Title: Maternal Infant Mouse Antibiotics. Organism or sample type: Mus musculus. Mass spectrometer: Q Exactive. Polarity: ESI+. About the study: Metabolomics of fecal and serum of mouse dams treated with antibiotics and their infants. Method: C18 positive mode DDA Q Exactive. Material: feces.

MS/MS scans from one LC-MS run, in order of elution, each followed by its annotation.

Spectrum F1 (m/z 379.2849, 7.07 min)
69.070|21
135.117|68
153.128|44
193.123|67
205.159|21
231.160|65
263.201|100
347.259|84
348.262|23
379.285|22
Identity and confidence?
Peaks explained: 347.259 C22H35O3+, 263.201 C17H27O2+, 231.160 C12H23O4+, 193.123 C12H17O2+, 153.128 C10H17O+, 135.117 C10H15+. Ion C23H39O4+, likely [M+H]+ of C23H38O4; structure open. Confidence 0.95.

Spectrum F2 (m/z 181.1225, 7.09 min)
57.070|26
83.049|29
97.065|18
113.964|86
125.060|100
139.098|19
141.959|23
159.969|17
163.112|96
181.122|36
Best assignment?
Ion C11H17O2+, likely [M+H]+ of C11H16O2; structure open. Confidence 0.92.
Chance of each structure for C11H16O2 [M+H]+: Dihydroactinidiolide, CC1(C)CCCC2(C)OC(=O)C=C12: 0.11; 2,2-dimethyl-5,6,7,8-tetrahydro-3H-chromen-4-one, CC1(C)CC(=O)C2=C(CCCC2)O1: 0.07; 5,5-dimethyl-4-prop-2-enylcyclohexane-1,3-dione, C=CCC1C(=O)CC(=O)CC1(C)C: 0.05; 2,2-dimethyl-4,5,6,7-tetrahydro-3H-chromen-8-one, CC1(C)CCC2=C(O1)C(=O)CCC2: 0.03; 4-acetyl-3,5,5-trimethylcyclohex-2-en-1-one, CC(=O)C1C(C)=CC(=O)CC1(C)C: 0.03; not listed: 0.71

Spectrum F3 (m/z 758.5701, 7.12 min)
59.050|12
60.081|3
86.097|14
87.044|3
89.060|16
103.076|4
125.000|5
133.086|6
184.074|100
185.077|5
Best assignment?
PC 34:2, C42H80NO8P, [M+H]+; phosphatidylcholine by its class-specific fragments.

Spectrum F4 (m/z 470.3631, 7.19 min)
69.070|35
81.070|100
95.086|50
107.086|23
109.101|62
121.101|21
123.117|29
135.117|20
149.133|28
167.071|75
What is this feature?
Ion formula C30H48NO3+; adduct and structure open. Confidence 1.00.

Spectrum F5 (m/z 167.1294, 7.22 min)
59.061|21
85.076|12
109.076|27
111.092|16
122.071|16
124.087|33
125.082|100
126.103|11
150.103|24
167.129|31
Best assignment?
Ion formula C8H15N4+; adduct and structure open. Confidence 1.00.

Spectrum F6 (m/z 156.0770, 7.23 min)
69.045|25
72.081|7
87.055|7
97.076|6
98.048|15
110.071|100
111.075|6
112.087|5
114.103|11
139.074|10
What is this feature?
Ion formula C6H10N3O2+; adduct and structure open. Confidence 1.00.

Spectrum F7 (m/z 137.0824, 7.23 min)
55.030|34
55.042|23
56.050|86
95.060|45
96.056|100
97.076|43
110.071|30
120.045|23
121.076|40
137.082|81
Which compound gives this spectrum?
Ion formula C6H9N4+; adduct and structure open. Confidence 0.96.

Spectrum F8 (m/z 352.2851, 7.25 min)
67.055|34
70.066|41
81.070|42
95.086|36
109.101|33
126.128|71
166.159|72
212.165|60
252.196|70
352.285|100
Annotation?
Main product ions: 166.159 C11H20N+, 126.128 C8H16N+. Ion formula C21H38NO3+; adduct and structure open. Confidence 0.99.

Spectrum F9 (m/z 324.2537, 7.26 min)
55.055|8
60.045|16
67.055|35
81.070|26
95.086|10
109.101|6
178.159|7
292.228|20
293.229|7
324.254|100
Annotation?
Fragment formulas: 292.228 C18H30NO2+, 81.070 C6H9+, 67.055 C5H7+, 60.045 C2H6NO+. Ion formula C19H34NO3+; adduct and structure open. Confidence 0.99.

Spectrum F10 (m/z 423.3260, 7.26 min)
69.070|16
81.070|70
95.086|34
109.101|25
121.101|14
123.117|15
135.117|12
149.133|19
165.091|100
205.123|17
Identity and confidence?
Ion formula C29H43O2+; adduct and structure open. Confidence 1.00.
Chance of each structure: Vatiquinone, CC(C)=CCCC(C)=CCCC(C)=CCCC(C)(O)CCC1=C(C)C(=O)C(C)=C(C)C1=O as [M+H-H2O]+: 0.30; CC(C)=CCCC(C)=CC=CC(C)=CCCC1(C)CCc2c(C)c(O)c(C)c(C)c2O1 as [M+H]+: 0.10; not listed: 0.60

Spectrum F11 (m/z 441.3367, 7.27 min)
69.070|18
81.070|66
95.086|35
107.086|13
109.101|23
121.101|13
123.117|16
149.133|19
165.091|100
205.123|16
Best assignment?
Ion C29H45O3+, likely [M+H]+ of C29H44O3; structure open. Confidence 0.81.
Chance of each structure for C29H44O3 [M+H]+: Vatiquinone, CC(C)=CCCC(C)=CCCC(C)=CCCC(C)(O)CCC1=C(C)C(=O)C(C)=C(C)C1=O: 0.41; 13'-hydroxy-alpha-tocotrienol, CC(=CCCC(C)=CCCC(C)=CCCC1(C)CCc2c(C)c(O)c(C)c(C)c2O1)CO: 0.13; CC(C)=CCCC(C)=CCCC(C)=CCCC1(C)CCc2c(CO)c(O)c(C)c(C)c2O1: 0.06; not listed: 0.40

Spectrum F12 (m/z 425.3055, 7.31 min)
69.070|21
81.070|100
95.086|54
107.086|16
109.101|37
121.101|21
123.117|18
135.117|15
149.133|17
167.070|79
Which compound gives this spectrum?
Ion C28H41O3+, likely [M+H]+ of C28H40O3; structure open. Likely class: Prenol lipids. Confidence 0.92.
Chance of each structure for C28H40O3 [M+H]+: COC1=CC(=O)C(C)=C(CC=C(C)CCC=C(C)CCC=C(C)CCC=C(C)C)C1=O: 0.45; COC1=CC(=O)C(CC=C(C)CCC=C(C)CCC=C(C)CCC=C(C)C)=C(C)C1=O (in silico): 0.03; not listed: 0.52
